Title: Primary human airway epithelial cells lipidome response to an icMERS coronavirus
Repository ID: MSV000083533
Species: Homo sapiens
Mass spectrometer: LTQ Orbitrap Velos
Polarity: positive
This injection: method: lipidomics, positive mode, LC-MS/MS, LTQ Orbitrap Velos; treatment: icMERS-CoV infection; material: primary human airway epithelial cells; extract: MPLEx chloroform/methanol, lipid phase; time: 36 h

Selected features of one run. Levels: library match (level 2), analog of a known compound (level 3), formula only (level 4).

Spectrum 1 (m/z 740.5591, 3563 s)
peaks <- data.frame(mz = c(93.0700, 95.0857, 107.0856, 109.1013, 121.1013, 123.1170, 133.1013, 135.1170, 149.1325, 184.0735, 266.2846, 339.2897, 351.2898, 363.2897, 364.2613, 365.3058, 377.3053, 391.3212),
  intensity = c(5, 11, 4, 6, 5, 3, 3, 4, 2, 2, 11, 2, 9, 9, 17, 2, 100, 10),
  annotation = c("C7H9+", "C7H11+", NA, "C8H13+", "C9H13+", NA, NA, "C10H15+", NA, NA, "C18H36N+", NA, "C22H39O3+", "C23H39O3+", "C18H39NO4P+", NA, "C24H41O3+", "C25H43O3+"))
-> Composition C42H79NO7P+; not identified further. Class: Glycerophospholipids. Confidence 0.99.

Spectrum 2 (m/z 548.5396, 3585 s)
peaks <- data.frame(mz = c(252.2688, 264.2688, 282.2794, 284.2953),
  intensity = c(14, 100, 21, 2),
  annotation = c("C17H34N+", "C18H34N+", "C18H36NO+", NA))
-> ceramide; Cer 18:1;O2/18:0; C36H71NO3; [M+H-H2O]+.

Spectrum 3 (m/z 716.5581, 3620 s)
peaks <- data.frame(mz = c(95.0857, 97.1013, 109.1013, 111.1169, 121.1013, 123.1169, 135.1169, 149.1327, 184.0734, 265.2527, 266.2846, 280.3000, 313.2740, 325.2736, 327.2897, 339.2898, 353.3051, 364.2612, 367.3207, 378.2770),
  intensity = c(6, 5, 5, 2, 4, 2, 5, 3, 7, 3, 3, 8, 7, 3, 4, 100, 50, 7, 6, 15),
  annotation = c("C7H11+", "C7H13+", "C8H13+", NA, "C9H13+", NA, "C10H15+", NA, "C5H15NO4P+", NA, NA, "C19H38N+", "C19H37O3+", NA, "C20H39O3+", "C21H39O3+", "C22H41O3+", "C18H39NO4P+", "C23H43O3+", "C19H41NO4P+"))
-> Likely formula C40H78NO7P ([M+H]+, ion C40H79NO7P+). Class: Glycerophospholipids. Confidence 1.00.

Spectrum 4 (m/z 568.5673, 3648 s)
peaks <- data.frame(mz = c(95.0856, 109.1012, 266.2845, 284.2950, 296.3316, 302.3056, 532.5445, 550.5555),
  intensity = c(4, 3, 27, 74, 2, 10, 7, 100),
  annotation = c("C7H11+", "C8H13+", "C18H36N+", "C18H38NO+", NA, "C18H40NO2+", "C36H70NO+ loss of 2 H2O", "C36H72NO2+ loss of H2O"))
-> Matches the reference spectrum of Cer 36:0;O2: C36H73NO3, ion [M+H]+. (ceramide)

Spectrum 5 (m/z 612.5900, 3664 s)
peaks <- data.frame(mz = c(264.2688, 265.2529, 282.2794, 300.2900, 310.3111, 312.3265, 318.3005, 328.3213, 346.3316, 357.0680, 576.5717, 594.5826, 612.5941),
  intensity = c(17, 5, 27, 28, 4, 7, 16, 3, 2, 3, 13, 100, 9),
  annotation = c("C18H34N+", "C18H33O+", "C18H36NO+", "C18H38NO2+", NA, "C20H42NO+", "C18H40NO3+", NA, NA, NA, "C38H74NO2+ loss of 2 H2O", "C38H76NO3+ loss of H2O", "C38H78NO4+ precursor"))
-> Likely formula C38H77NO4 ([M+H]+, ion C38H78NO4+). Class: Sphingolipids. Confidence 1.00.

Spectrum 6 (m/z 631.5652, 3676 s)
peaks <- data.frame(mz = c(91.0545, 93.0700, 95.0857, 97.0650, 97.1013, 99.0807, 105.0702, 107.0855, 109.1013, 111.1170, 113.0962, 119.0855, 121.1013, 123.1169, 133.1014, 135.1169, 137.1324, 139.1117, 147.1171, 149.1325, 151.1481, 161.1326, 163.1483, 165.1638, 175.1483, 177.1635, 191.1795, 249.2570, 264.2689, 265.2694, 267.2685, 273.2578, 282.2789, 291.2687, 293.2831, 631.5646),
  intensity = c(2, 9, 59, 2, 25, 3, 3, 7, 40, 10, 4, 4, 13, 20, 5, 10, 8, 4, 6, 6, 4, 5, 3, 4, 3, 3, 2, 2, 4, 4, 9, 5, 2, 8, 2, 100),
  annotation = c(NA, "C7H9+", "C7H11+", NA, "C7H13+", "C6H11O+", "C8H9+", "C8H11+", "C8H13+", "C8H15+", "C7H13O+", "C9H11+", "C9H13+", "C9H15+", "C10H13+", "C10H15+", "C10H17+", "C9H15O+", "C11H15+", "C11H17+", "C11H19+", "C12H17+", "C12H19+", "C12H21+", "C13H19+", "C13H21+", NA, NA, NA, NA, "C18H35O+", "C20H33+", NA, "C20H35O+", NA, "C41H75O4+ precursor"))
-> Best ion formula, uncertain: C41H75O4+.

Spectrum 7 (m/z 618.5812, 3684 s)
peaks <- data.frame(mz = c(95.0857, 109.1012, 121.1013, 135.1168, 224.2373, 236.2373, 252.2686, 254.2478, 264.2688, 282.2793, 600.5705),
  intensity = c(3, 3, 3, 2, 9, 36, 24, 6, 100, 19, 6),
  annotation = c(NA, NA, NA, NA, "C15H30N+", "C16H30N+", "C17H34N+", "C16H32NO+", "C18H34N+", "C18H36NO+", "C40H74NO2+ loss of H2O"))
-> Level 3: Cer 40:3;O2 | C40H75NO3 | [M+H]+.

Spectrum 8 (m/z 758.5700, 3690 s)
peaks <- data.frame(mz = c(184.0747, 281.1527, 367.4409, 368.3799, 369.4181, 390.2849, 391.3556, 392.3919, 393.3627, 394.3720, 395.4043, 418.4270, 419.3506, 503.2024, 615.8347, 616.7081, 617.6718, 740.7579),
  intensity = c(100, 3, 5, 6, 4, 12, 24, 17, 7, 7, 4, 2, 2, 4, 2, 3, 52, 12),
  annotation = c(NA, NA, NA, NA, NA, NA, "C26H47O2+", NA, NA, NA, NA, NA, NA, NA, NA, NA, NA, NA))
-> phosphatidylcholine; PC 34:2; C42H80NO8P; [M+H]+.

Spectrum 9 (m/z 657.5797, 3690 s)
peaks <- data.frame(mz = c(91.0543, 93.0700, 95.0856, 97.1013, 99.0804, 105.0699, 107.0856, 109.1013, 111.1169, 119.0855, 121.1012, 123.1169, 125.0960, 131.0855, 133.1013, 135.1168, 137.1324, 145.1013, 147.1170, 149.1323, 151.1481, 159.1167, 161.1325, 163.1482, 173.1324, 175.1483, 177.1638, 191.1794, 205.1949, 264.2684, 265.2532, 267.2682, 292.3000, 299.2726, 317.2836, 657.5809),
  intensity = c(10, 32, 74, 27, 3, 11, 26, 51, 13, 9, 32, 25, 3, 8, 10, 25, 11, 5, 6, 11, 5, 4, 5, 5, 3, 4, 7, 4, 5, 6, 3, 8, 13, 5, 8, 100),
  annotation = c("C7H7+", "C7H9+", "C7H11+", "C7H13+", "C6H11O+", "C8H9+", "C8H11+", "C8H13+", "C8H15+", "C9H11+", "C9H13+", "C9H15+", "C8H13O+", "C10H11+", "C10H13+", "C10H15+", "C10H17+", "C11H13+", "C11H15+", "C11H17+", "C11H19+", "C12H15+", "C12H17+", "C12H19+", "C13H17+", "C13H19+", "C13H21+", "C14H23+", "C15H25+", NA, "C18H33O+", "C18H35O+", NA, "C22H35+", "C22H37O+", "C43H77O4+ precursor"))
-> Likely formula C43H78O5 ([M+H-H2O]+, ion C43H77O4+). Class: Glycerolipids. Confidence 0.93.

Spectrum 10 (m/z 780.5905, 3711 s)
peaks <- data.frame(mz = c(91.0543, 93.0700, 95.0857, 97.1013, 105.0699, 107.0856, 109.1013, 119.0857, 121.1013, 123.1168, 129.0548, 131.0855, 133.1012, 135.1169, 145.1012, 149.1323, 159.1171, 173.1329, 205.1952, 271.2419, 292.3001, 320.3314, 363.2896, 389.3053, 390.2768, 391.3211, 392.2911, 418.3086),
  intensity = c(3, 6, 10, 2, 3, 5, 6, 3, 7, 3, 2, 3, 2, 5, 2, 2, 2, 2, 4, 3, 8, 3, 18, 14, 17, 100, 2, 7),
  annotation = c(NA, "C7H9+", "C7H11+", NA, NA, "C8H11+", "C8H13+", NA, "C9H13+", NA, NA, NA, NA, "C10H15+", NA, NA, NA, NA, NA, NA, "C20H38N+", NA, "C23H39O3+", "C25H41O3+", "C20H41NO4P+", "C25H43O3+", NA, NA))
-> Likely formula C45H82NO7P ([M+H]+, ion C45H83NO7P+). Class: Glycerophospholipids. Confidence 0.96.

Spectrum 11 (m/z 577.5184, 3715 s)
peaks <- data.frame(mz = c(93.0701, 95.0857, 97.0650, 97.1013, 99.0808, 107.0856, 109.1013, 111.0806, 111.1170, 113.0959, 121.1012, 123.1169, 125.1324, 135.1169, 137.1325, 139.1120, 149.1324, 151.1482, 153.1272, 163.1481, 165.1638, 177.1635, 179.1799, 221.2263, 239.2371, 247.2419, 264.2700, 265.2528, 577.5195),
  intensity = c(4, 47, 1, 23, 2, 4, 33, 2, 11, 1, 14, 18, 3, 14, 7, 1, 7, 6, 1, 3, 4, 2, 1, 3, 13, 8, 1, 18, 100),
  annotation = c("C7H9+", "C7H11+", NA, "C7H13+", "C6H11O+", "C8H11+", "C8H13+", NA, "C8H15+", NA, "C9H13+", "C9H15+", "C9H17+", "C10H15+", "C10H17+", NA, "C11H17+", "C11H19+", NA, "C12H19+", "C12H21+", NA, NA, "C16H29+", "C16H31O+", "C18H31+", NA, "C18H33O+", "C37H69O4+ precursor"))
-> Composition C37H69O4+; not identified further. Class: Glycerolipids. Confidence 1.00.

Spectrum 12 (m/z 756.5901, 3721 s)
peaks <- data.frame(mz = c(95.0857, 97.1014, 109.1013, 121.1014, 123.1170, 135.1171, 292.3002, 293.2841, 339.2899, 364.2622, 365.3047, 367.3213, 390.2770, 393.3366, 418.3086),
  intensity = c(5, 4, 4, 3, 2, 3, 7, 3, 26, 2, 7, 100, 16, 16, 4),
  annotation = c("C7H11+", NA, NA, NA, NA, NA, "C20H38N+", NA, "C21H39O3+", NA, "C23H41O3+", "C23H43O3+", "C20H41NO4P+", "C25H45O3+", "C22H45NO4P+"))
-> Composition C43H83NO7P+; not identified further. Class: Glycerophospholipids. Confidence 0.99.

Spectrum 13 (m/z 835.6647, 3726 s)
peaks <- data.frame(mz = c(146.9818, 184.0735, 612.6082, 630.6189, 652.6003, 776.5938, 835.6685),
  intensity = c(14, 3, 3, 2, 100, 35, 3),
  annotation = c("C2H5NaO4P+", NA, NA, NA, NA, "C44H84NNaO6P+ loss of C3H9N", "C47H93N2NaO6P+ precursor"))
-> Lipid SM 42:2;O2 (C47H93N2O6P, [M+Na]+); chains and positions are not fixed. Confidence 0.95.

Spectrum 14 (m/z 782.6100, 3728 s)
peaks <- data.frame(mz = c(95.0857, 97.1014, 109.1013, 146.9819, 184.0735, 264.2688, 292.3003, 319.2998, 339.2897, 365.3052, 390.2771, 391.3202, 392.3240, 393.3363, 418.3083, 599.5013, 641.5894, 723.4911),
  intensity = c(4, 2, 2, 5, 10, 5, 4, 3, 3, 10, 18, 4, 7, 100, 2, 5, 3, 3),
  annotation = c(NA, NA, NA, NA, "C5H15NO4P+", "C18H34N+", "C20H38N+", NA, NA, "C23H41O3+", NA, "C25H43O3+", NA, "C25H45O3+", NA, "C39H67O4+", NA, NA))
-> Likely formula C45H84NO7P ([M+H]+, ion C45H85NO7P+). Class: Glycerophospholipids. Confidence 0.98.

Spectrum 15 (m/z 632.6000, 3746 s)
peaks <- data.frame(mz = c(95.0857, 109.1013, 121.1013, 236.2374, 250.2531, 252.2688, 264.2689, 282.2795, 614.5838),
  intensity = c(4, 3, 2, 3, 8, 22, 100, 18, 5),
  annotation = c("C7H11+", NA, NA, NA, "C17H32N+", "C17H34N+", "C18H34N+", "C18H36NO+", NA))
-> ceramide; Cer 18:1;O2/23:2; C41H77NO3; [M+H]+. Double-bond positions are not determined.

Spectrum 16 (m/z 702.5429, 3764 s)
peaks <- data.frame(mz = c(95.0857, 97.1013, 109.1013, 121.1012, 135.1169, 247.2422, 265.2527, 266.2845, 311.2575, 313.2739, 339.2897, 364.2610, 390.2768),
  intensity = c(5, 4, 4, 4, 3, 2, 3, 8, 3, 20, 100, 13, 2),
  annotation = c("C7H11+", NA, NA, NA, NA, NA, NA, "C18H36N+", NA, "C19H37O3+", "C21H39O3+", "C18H39NO4P+", NA))
-> Likely formula C39H76NO7P ([M+H]+, ion C39H77NO7P+). Class: Glycerophospholipids. Confidence 0.99.

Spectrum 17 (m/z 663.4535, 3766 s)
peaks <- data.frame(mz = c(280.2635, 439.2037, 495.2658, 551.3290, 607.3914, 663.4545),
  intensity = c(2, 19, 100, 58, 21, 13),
  annotation = c(NA, "C26H32O4P+", "C30H40O4P+", "C34H48O4P+", "C38H56O4P+ loss of C4H8", "C42H64O4P+ precursor"))
-> Neutral formula C42H63O4P ([M+H]+); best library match Tris(2,4-di-tert-butylphenyl)phosphate, SMILES CC(C)(C)c1ccc(OP(=O)(Oc2ccc(C(C)(C)C)cc2C(C)(C)C)Oc2ccc(C(C)(C)C)cc2C(C)(C)C)c(C(C)(C)C)c1. No standard was run, so an isomer is possible. Class: Organic acids and derivatives > Organic phosphoric acids and derivatives.

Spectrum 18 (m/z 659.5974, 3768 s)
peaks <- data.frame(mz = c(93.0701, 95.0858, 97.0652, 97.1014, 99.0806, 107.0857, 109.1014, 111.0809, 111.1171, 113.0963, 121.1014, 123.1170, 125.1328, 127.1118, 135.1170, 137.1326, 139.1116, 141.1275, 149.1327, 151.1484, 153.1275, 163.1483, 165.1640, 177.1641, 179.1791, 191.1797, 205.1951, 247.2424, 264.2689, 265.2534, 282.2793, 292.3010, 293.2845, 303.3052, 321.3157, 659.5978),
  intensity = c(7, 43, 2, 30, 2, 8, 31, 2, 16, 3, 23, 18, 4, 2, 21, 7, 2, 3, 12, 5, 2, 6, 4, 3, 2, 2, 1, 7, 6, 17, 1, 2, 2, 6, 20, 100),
  annotation = c("C7H9+", "C7H11+", "C6H9O+", "C7H13+", "C6H11O+", "C8H11+", "C8H13+", "C7H11O+", "C8H15+", "C7H13O+", "C9H13+", "C9H15+", "C9H17+", "C8H15O+", "C10H15+", "C10H17+", "C9H15O+", "C9H17O+", "C11H17+", "C11H19+", "C10H17O+", "C12H19+", "C12H21+", "C13H21+", NA, NA, NA, "C18H31+", NA, "C18H33O+", NA, NA, "C20H37O+", "C22H39+", "C22H41O+", "C43H79O4+ precursor"))
-> Best ion formula, uncertain: C43H79O4+.
